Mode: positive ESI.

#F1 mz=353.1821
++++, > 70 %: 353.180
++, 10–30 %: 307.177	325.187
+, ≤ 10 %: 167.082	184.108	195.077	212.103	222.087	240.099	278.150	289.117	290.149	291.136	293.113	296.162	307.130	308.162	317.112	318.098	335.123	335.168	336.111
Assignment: Unknown. It comes off at 138 s.

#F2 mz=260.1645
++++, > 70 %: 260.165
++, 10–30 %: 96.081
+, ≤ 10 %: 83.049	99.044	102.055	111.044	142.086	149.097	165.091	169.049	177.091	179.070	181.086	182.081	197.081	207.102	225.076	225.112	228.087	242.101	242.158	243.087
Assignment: The ion is C16H22NO2+. Estimated probability 0.92. It comes off at 144 s.
Assigned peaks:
260.165 C16H22NO2+ (precursor)
177.091 C11H13O2+ (loss of C5H9N)
165.091 C10H13O2+ (loss of C6H9N)
149.097 C10H13O+ (loss of C6H9NO)
142.086 C7H12NO2+ (loss of C9H10)
111.044 C6H7O2+ (loss of C10H15N)
102.055 C4H8NO2+ (loss of C12H14)
99.044 C5H7O2+ (loss of C11H15N)
96.081 C6H10N+ (loss of C10H12O2)
83.049 C5H7O+ (loss of C11H15NO)

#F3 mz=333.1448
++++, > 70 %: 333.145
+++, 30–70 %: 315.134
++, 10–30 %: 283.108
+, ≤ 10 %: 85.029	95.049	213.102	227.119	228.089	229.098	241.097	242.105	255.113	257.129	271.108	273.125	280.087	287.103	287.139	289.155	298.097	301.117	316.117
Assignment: The ion is C17H21N2O5+. Estimated probability 0.99. It comes off at 158 s.
Assigned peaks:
333.145 C17H21N2O5+ (precursor)
315.134 C17H19N2O4+ (loss of H2O)
287.139 C16H19N2O3+ (loss of CH2O2)
283.108 C16H15N2O3+ (loss of CH6O2)
255.113 C15H15N2O2+ (loss of C2H6O3)
241.097 C14H13N2O2+ (loss of C3H8O3)
229.098 C13H13N2O2+ (loss of C4H8O3)
227.119 C14H15N2O+ (loss of C3H6O4)

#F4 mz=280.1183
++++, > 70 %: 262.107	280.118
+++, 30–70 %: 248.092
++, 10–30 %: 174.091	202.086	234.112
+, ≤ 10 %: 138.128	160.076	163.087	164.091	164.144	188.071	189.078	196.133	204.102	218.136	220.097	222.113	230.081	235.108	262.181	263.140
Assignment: The ion is C14H18NO5+. Estimated probability 1.00. It comes off at 150 s.
Assigned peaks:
280.118 C14H18NO5+ (precursor)
262.107 C14H16NO4+ (loss of H2O)
248.092 C13H14NO4+ (loss of CH4O)
234.112 C13H16NO3+ (loss of CH2O2)
230.081 C13H12NO3+ (loss of CH6O2)
222.113 C12H16NO3+ (loss of C2H2O2)
220.097 C12H14NO3+ (loss of C2H4O2)
204.102 C12H14NO2+ (loss of C2H4O3)
202.086 C12H12NO2+ (loss of C2H6O3)
196.133 C11H18NO2+ (loss of C3O3)
188.071 C11H10NO2+ (loss of C3H8O3)
174.091 C11H12NO+ (loss of C3H6O4)
164.144 C11H18N+ (loss of C3O5)
160.076 C10H10NO+ (loss of C4H8O4)

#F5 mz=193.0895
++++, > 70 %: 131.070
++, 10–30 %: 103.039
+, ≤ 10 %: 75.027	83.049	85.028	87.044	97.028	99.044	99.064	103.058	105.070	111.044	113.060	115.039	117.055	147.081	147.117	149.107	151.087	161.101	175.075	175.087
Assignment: Ion C8H17O3S+, likely [M]+ of C8H17O3S; structure open. Estimated probability 0.71. It comes off at 43 s.
Assigned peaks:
131.070 C6H11O3+ (loss of C2H6S)
113.060 C6H9O2+ (loss of C2H8OS)
103.039 C4H7O3+ (loss of C4H10S)
99.044 C5H7O2+ (loss of C3H10OS)
87.044 C4H7O2+ (loss of C4H10OS)
Structure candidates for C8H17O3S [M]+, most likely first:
COC(=O)CC(O)CC[S+](C)C (in silico) 14%
not listed 86%

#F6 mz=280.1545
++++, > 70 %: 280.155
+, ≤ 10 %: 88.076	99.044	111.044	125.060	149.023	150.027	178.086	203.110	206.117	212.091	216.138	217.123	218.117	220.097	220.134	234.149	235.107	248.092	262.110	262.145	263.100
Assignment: The ion is C15H22NO4+. Estimated probability 0.98. It comes off at 81 s.
Assigned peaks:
280.155 C15H22NO4+ (precursor)
262.145 C15H20NO3+ (loss of H2O)
234.149 C14H20NO2+ (loss of CH2O2)
220.134 C13H18NO2+ (loss of C2H4O2)
220.097 C12H14NO3+ (loss of C3H8O)
218.117 C13H16NO2+ (loss of C2H6O2)
217.123 C14H17O2+ (loss of CH5NO2)
216.138 C14H18NO+ (loss of CH2O2 + H2O)
206.117 C12H16NO2+ (loss of C3H6O2)
178.086 C10H12NO2+ (loss of C5H10O2)
149.023 C8H5O3+ (loss of C7H17NO)
125.060 C7H9O2+ (loss of C8H13NO2)
111.044 C6H7O2+ (loss of C9H15NO2)
99.044 C5H7O2+ (loss of C10H15NO2)
88.076 C4H10NO+ (loss of C11H12O3)

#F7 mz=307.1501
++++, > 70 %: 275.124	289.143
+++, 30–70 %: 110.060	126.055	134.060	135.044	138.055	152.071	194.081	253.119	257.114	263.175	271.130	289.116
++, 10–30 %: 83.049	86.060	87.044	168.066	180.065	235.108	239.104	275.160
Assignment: Ion C12H23N2O7+, likely [M+H]+ of C12H22N2O7; structure open. Estimated probability 0.92. It comes off at 42 s.
Assigned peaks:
289.116 C12H19NO7+•
275.124 C11H19N2O6+ (loss of CH4O)
271.130 C12H19N2O5+ (loss of 2 H2O)
257.114 C11H17N2O5+ (loss of CH6O2)
253.119 C12H17N2O4+ (loss of 3 H2O)
235.108 C12H15N2O3+ (loss of H8O4)
194.081 C10H12NO3+ (loss of C2H11NO4)
180.065 C9H10NO3+ (loss of C3H13NO4)
168.066 C8H10NO3+ (loss of C4H13NO4)
152.071 C8H10NO2+ (loss of C4H13NO5)
138.055 C7H8NO2+ (loss of C5H15NO5)
135.044 C8H7O2+ (loss of C4H16N2O5)
134.060 C8H8NO+ (loss of C4H15NO6)
126.055 C6H8NO2+ (loss of C6H15NO5)
110.060 C6H8NO+ (loss of C6H15NO6)
87.044 C4H7O2+
86.060 C4H8NO+
83.049 C5H7O+

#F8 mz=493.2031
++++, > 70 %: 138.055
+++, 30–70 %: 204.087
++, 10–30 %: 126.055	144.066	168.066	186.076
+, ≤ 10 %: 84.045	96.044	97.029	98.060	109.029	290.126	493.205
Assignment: The ion is C20H33N2O12+. Estimated probability 1.00. It comes off at 147 s.
Assigned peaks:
493.205 C20H33N2O12+ (precursor)
204.087 C8H14NO5+
186.076 C8H12NO4+
168.066 C8H10NO3+
144.066 C6H10NO3+
138.055 C7H8NO2+
126.055 C6H8NO2+
98.060 C5H8NO+
84.045 C4H6NO+

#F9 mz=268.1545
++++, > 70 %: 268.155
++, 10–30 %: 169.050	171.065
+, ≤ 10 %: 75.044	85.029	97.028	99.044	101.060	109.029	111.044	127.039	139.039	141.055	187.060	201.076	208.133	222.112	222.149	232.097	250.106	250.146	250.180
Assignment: The ion is C14H22NO4+. Estimated probability 0.99. It comes off at 148 s.
Assigned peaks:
268.155 C14H22NO4+ (precursor)
222.149 C13H20NO2+ (loss of CH2O2)
222.112 C12H16NO3+ (loss of C2H6O)
208.133 C12H18NO2+ (loss of C2H4O2)
171.065 C8H11O4+ (loss of C6H11N)
169.050 C8H9O4+ (loss of C6H13N)
141.055 C7H9O3+ (loss of C7H13NO)
139.039 C7H7O3+ (loss of C7H15NO)
127.039 C6H7O3+ (loss of C8H15NO)
111.044 C6H7O2+ (loss of C8H15NO2)
109.029 C6H5O2+ (loss of C8H17NO2)
101.060 C5H9O2+ (loss of C9H13NO2)
99.044 C5H7O2+ (loss of C9H15NO2)
97.028 C5H5O2+ (loss of C9H17NO2)
85.029 C4H5O2+ (loss of C10H17NO2)
75.044 C3H7O2+ (loss of C11H15NO2)

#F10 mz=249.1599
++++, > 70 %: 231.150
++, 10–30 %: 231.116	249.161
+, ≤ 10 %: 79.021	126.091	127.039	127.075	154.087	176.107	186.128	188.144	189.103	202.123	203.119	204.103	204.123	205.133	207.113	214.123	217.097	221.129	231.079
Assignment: Ion C14H21N2O2+, likely [M+H]+ of C14H20N2O2; structure open. Estimated probability 0.71. It comes off at 138 s.
Assigned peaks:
249.161 C14H21N2O2+ (precursor)
231.150 C14H19N2O+ (loss of H2O)
214.123 C14H16NO+ (loss of H2O + NH3)
203.119 C12H15N2O+ (loss of C2H6O)
127.075 C7H11O2+ (loss of C7H10N2)

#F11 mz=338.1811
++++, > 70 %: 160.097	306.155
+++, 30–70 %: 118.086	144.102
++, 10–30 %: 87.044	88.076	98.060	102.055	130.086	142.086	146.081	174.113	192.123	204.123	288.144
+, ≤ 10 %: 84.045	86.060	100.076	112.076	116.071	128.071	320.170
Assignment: No confident match or formula. It comes off at 62 s.

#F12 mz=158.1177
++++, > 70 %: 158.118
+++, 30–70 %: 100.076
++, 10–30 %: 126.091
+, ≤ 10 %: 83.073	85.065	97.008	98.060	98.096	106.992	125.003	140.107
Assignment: The ion is C8H16NO2+. Estimated probability 0.99. It comes off at 161 s.
Assigned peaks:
158.118 C8H16NO2+ (precursor)
126.091 C7H12NO+ (loss of CH4O)
100.076 C5H10NO+ (loss of C3H6O)

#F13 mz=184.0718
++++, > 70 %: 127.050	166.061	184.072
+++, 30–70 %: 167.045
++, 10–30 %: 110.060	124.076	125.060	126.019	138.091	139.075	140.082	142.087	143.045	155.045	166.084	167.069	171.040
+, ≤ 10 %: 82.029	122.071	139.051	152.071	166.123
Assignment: Ion C7H10N3O3+, likely [M+H]+ of C7H9N3O3; structure open. Estimated probability 0.86. It comes off at 167 s.
Assigned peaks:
184.072 C7H10N3O3+ (precursor)
167.069 C7H9N3O2+•
167.045 C7H7N2O3+ (loss of NH3)
166.061 C7H8N3O2+ (loss of H2O)
155.045 C6H7N2O3+ (loss of CH3N)
143.045 C5H7N2O3+ (loss of C2H3N)
140.082 C6H10N3O+ (loss of CO2)
139.051 C6H7N2O2+ (loss of CH3NO)
127.050 C5H7N2O2+ (loss of C2H3NO)
126.019 C5H4NO3+ (loss of C2H6N2)
122.071 C6H8N3+ (loss of CH2O3)
110.060 C6H8NO+ (loss of CH2N2O2)
82.029 C4H4NO+ (loss of C3H6N2O2)

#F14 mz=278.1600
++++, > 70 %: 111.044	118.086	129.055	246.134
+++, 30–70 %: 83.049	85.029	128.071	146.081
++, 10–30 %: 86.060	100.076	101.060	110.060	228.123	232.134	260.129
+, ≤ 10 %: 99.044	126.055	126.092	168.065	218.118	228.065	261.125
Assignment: Ion C12H24NO6+, likely [M+H]+ of C12H23NO6; structure open. Estimated probability 0.94. It comes off at 93 s.
Assigned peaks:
246.134 C11H20NO5+ (loss of CH4O)
228.123 C11H18NO4+ (loss of CH6O2)
146.081 C6H12NO3+ (loss of C6H12O3)
129.055 C6H9O3+ (loss of C6H15NO3)
128.071 C6H10NO2+ (loss of C6H14O4)
126.092 C7H12NO+ (loss of C5H12O5)
126.055 C6H8NO2+ (loss of C6H16O4)
118.086 C5H12NO2+ (loss of C7H12O4)
111.044 C6H7O2+ (loss of C6H17NO4)
110.060 C6H8NO+ (loss of C6H16O5)
101.060 C5H9O2+ (loss of C7H15NO4)
100.076 C5H10NO+ (loss of C7H14O5)
99.044 C5H7O2+ (loss of C7H17NO4)
86.060 C4H8NO+ (loss of C8H16O5)
85.029 C4H5O2+ (loss of C8H19NO4)
83.049 C5H7O+ (loss of C7H17NO5)

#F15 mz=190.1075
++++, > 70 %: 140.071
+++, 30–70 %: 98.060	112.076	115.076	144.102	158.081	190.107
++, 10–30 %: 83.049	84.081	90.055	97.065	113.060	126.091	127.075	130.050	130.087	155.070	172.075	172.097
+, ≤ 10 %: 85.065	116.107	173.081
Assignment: The ion is C8H16NO4+. Estimated probability 1.00. It comes off at 103 s.
Assigned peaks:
190.107 C8H16NO4+ (precursor)
173.081 C8H13O4+ (loss of NH3)
172.097 C8H14NO3+ (loss of H2O)
158.081 C7H12NO3+ (loss of CH4O)
155.070 C8H11O3+ (loss of H2O + NH3)
144.102 C7H14NO2+ (loss of CH2O2)
140.071 C7H10NO2+ (loss of CH6O2)
130.087 C6H12NO2+ (loss of C2H4O2)
130.050 C5H8NO3+ (loss of C3H8O)
127.075 C7H11O2+ (loss of CH5NO2)
126.091 C7H12NO+ (loss of CH2O2 + H2O)
116.107 C6H14NO+ (loss of C2H2O3)
115.076 C6H11O2+ (loss of C2H5NO2)
113.060 C6H9O2+ (loss of C2H7NO2)
112.076 C6H10NO+ (loss of C2H6O3)
98.060 C5H8NO+ (loss of C3H8O3)
97.065 C6H9O+ (loss of C2H7NO3)
90.055 C3H8NO2+ (loss of C5H8O2)
85.065 C5H9O+ (loss of C3H7NO3)
84.081 C5H10N+ (loss of C3H6O4)
83.049 C5H7O+ (loss of C3H9NO3)

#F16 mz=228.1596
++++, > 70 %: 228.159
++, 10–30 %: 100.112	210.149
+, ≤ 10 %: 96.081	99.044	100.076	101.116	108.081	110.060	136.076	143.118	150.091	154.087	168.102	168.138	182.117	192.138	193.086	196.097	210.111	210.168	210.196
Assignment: The ion is C12H22NO3+. Estimated probability 0.99. It comes off at 58 s.
Assigned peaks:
228.159 C12H22NO3+ (precursor)
210.149 C12H20NO2+ (loss of H2O)
192.138 C12H18NO+ (loss of 2 H2O)
182.117 C10H16NO2+ (loss of C2H6O)
168.138 C10H18NO+ (loss of C2H4O2)
168.102 C9H14NO2+ (loss of C3H8O)
154.087 C8H12NO2+ (loss of C4H10O)
150.091 C9H12NO+ (loss of C3H10O2)
110.060 C6H8NO+ (loss of C6H14O2)
108.081 C7H10N+ (loss of C5H12O3)
100.112 C6H14N+ (loss of C6H8O3)
100.076 C5H10NO+ (loss of C7H12O2)
99.044 C5H7O2+ (loss of C7H15NO)
96.081 C6H10N+ (loss of C6H12O3)

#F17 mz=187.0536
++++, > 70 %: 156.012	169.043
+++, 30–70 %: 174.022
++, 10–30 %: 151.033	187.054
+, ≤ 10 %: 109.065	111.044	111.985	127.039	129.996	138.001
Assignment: Ion C7H11N2O2S+, likely [M+H]+ of C7H10N2O2S; structure open. Class: Azoles. Estimated probability 0.99. It comes off at 164 s.
Assigned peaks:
187.054 C7H11N2O2S+ (precursor)
169.043 C7H9N2OS+ (loss of H2O)
156.012 C6H6NO2S+ (loss of CH5N)
151.033 C7H7N2S+ (loss of 2 H2O)
129.996 C4H4NO2S+ (loss of C3H7N)
Structure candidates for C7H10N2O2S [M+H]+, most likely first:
2-(1-hydroxyethyl)-N-methyl-1,3-thiazole-4-carboxamide, CNC(=O)c1csc(C(C)O)n1 47%
not listed 53%

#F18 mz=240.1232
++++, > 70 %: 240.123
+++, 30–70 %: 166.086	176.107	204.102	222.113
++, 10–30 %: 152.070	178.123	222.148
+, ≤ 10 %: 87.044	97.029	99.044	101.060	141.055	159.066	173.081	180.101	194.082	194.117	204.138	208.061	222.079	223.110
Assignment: Ion C12H18NO4+, likely [M+H]+ of C12H17NO4; structure open. Estimated probability 0.94. It comes off at 135 s.
Assigned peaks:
240.123 C12H18NO4+ (precursor)
222.113 C12H16NO3+ (loss of H2O)
204.102 C12H14NO2+ (loss of 2 H2O)
194.082 C10H12NO3+ (loss of C2H6O)
178.123 C11H16NO+ (loss of CH2O3)
176.107 C11H14NO+ (loss of CH2O2 + H2O)
173.081 C8H13O4+ (loss of C4H5N)
166.086 C9H12NO2+ (loss of C3H6O2)
159.066 C7H11O4+ (loss of C5H7N)
152.070 C8H10NO2+ (loss of C4H8O2)
141.055 C7H9O3+ (loss of C5H9NO)
101.060 C5H9O2+ (loss of C7H9NO2)
99.044 C5H7O2+ (loss of C7H11NO2)
97.029 C5H5O2+ (loss of C7H13NO2)
87.044 C4H7O2+ (loss of C8H11NO2)

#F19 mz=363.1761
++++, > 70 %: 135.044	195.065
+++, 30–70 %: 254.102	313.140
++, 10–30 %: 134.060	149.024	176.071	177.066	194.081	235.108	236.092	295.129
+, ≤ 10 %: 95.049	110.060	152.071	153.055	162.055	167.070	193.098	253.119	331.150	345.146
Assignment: Ion C15H27N2O8+, likely [M+H]+ of C15H26N2O8; structure open. Estimated probability 0.95. It comes off at 133 s.
Assigned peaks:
331.150 C14H23N2O7+ (loss of CH4O)
313.140 C14H21N2O6+ (loss of CH6O2)
295.129 C14H19N2O5+ (loss of CH8O3)
254.102 C12H16NO5+ (loss of C3H11NO3)
253.119 C12H17N2O4+ (loss of C3H10O4)
236.092 C12H14NO4+ (loss of C3H13NO4)
235.108 C12H15N2O3+ (loss of C3H12O5)
195.065 C10H11O4+ (loss of C5H16N2O4)
194.081 C10H12NO3+ (loss of C5H15NO5)
193.098 C10H13N2O2+ (loss of C5H14O6)
177.066 C9H9N2O2+ (loss of C6H18O6)
176.071 C10H10NO2+ (loss of C5H17NO6)
167.070 C9H11O3+ (loss of C6H16N2O5)
162.055 C9H8NO2+
153.055 C8H9O3+
152.071 C8H10NO2+
149.024 C8H5O3+
135.044 C8H7O2+
134.060 C8H8NO+
110.060 C6H8NO+
95.049 C6H7O+
Structure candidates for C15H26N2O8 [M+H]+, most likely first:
COC(=O)C1(OC)CC(O)C(NC(C)=O)C(C(NC(C)=O)C(C)O)O1 (in silico) 14%
not listed 86%

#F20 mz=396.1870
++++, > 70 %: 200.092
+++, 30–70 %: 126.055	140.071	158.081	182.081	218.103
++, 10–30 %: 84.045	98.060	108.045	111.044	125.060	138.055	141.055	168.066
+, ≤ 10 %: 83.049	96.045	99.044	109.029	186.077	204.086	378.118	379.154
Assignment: Ion C16H30NO10+, likely [M+H]+ of C16H29NO10; structure open. Estimated probability 0.96. It comes off at 155 s.
Assigned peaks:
218.103 C9H16NO5+ (loss of C7H14O5)
204.086 C8H14NO5+ (loss of C8H16O5)
200.092 C9H14NO4+ (loss of C7H16O6)
186.077 C8H12NO4+
182.081 C9H12NO3+
168.066 C8H10NO3+
158.081 C7H12NO3+
141.055 C7H9O3+
140.071 C7H10NO2+
138.055 C7H8NO2+
126.055 C6H8NO2+
125.060 C7H9O2+
111.044 C6H7O2+
109.029 C6H5O2+
108.045 C6H6NO+
99.044 C5H7O2+
98.060 C5H8NO+
96.045 C5H6NO+
84.045 C4H6NO+
83.049 C5H7O+

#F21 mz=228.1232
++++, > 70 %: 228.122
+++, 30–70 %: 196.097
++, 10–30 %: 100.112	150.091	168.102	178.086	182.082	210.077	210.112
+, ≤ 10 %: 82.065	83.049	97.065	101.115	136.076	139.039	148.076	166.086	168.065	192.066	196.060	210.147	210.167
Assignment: The ion is C11H18NO4+. Estimated probability 0.97. It comes off at 152 s.
Assigned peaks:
228.122 C11H18NO4+ (precursor)
210.112 C11H16NO3+ (loss of H2O)
196.097 C10H14NO3+ (loss of CH4O)
182.082 C9H12NO3+ (loss of C2H6O)
178.086 C10H12NO2+ (loss of CH6O2)
168.102 C9H14NO2+ (loss of C2H4O2)
168.065 C8H10NO3+ (loss of C3H8O)
166.086 C9H12NO2+ (loss of C2H6O2)
150.091 C9H12NO+ (loss of C2H6O3)
148.076 C9H10NO+ (loss of C2H8O3)
139.039 C7H7O3+ (loss of C4H11NO)
136.076 C8H10NO+ (loss of C3H8O3)
100.112 C6H14N+ (loss of C5H4O4)
97.065 C6H9O+ (loss of C5H9NO3)
83.049 C5H7O+ (loss of C6H11NO3)
82.065 C5H8N+ (loss of C6H10O4)

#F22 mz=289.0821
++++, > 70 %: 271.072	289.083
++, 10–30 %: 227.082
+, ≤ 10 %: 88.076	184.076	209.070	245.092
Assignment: Best ion formula, uncertain: C14H13N2O5+. Possibly formed in the source. Estimated probability 0.70. It comes off at 152 s.
Assigned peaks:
289.083 C14H13N2O5+ (precursor)
271.072 C14H11N2O4+ (loss of H2O)
227.082 C13H11N2O2+ (loss of CH2O3)
184.076 C12H10NO+ (loss of C2H3NO4)

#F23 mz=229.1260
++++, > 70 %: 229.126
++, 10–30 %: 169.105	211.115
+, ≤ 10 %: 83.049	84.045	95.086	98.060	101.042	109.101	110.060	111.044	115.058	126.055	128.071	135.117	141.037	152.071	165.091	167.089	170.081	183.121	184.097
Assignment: The ion is C12H21O2S+. Estimated probability 0.99. It comes off at 98 s.
Assigned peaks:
229.126 C12H21O2S+ (precursor)
211.115 C12H19OS+ (loss of H2O)
183.121 C11H19S+ (loss of CH2O2)
169.105 C10H17S+ (loss of C2H4O2)
167.089 C10H15S+ (loss of C2H6O2)
165.091 C10H13O2+ (loss of C2H8S)
141.037 C7H9OS+ (loss of C5H12O)
135.117 C10H15+ (loss of C2H6O2S)
115.058 C6H11S+ (loss of C6H10O2)
111.044 C6H7O2+ (loss of C6H14S)
109.101 C8H13+ (loss of C4H8O2S)
101.042 C5H9S+ (loss of C7H12O2)
95.086 C7H11+ (loss of C5H10O2S)
83.049 C5H7O+ (loss of C7H14OS)

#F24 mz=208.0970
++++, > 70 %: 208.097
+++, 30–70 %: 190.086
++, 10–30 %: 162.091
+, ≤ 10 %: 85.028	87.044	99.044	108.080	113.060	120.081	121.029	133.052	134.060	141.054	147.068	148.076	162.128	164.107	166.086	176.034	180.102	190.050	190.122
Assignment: The ion is C11H14NO3+. Estimated probability 1.00. It comes off at 108 s.
Assigned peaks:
208.097 C11H14NO3+ (precursor)
190.086 C11H12NO2+ (loss of H2O)
180.102 C10H14NO2+ (loss of CO)
166.086 C9H12NO2+ (loss of C2H2O)
164.107 C10H14NO+ (loss of CO2)
162.091 C10H12NO+ (loss of CH2O2)
148.076 C9H10NO+ (loss of C2H4O2)
147.068 C9H9NO+•
134.060 C8H8NO+ (loss of C3H6O2)
121.029 C7H5O2+ (loss of C4H9NO)
120.081 C8H10N+ (loss of C3H4O3)
113.060 C6H9O2+ (loss of C5H5NO)
108.080 C7H10N+ (loss of C4H4O3)
99.044 C5H7O2+ (loss of C6H7NO)
87.044 C4H7O2+ (loss of C7H7NO)
85.028 C4H5O2+ (loss of C7H9NO)

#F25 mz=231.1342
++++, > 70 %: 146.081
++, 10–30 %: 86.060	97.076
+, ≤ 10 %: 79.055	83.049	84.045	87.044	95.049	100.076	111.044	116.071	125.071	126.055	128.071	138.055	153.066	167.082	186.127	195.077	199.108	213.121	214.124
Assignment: The ion is C10H19N2O4+. Estimated probability 0.95. It comes off at 42 s.
Assigned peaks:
199.108 C9H15N2O3+ (loss of CH4O)
167.082 C8H11N2O2+ (loss of C2H8O2)
153.066 C7H9N2O2+ (loss of C3H10O2)
146.081 C6H12NO3+ (loss of C4H7NO)
138.055 C7H8NO2+ (loss of C3H11NO2)
128.071 C6H10NO2+ (loss of C4H9NO2)
126.055 C6H8NO2+ (loss of C4H11NO2)
125.071 C6H9N2O+ (loss of C4H10O3)
116.071 C5H10NO2+ (loss of C5H9NO2)
111.044 C6H7O2+ (loss of C4H12N2O2)
100.076 C5H10NO+ (loss of C5H9NO3)
97.076 C5H9N2+ (loss of C5H10O4)
95.049 C6H7O+ (loss of C4H12N2O3)
87.044 C4H7O2+ (loss of C6H12N2O2)
86.060 C4H8NO+ (loss of C6H11NO3)
84.045 C4H6NO+ (loss of C6H13NO3)
83.049 C5H7O+ (loss of C5H12N2O3)
79.055 C6H7+ (loss of C4H12N2O4)

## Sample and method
Source given for the study: Ocean Environmental Samples
Acquired on: Q Exactive
Method: Q Exactive
Data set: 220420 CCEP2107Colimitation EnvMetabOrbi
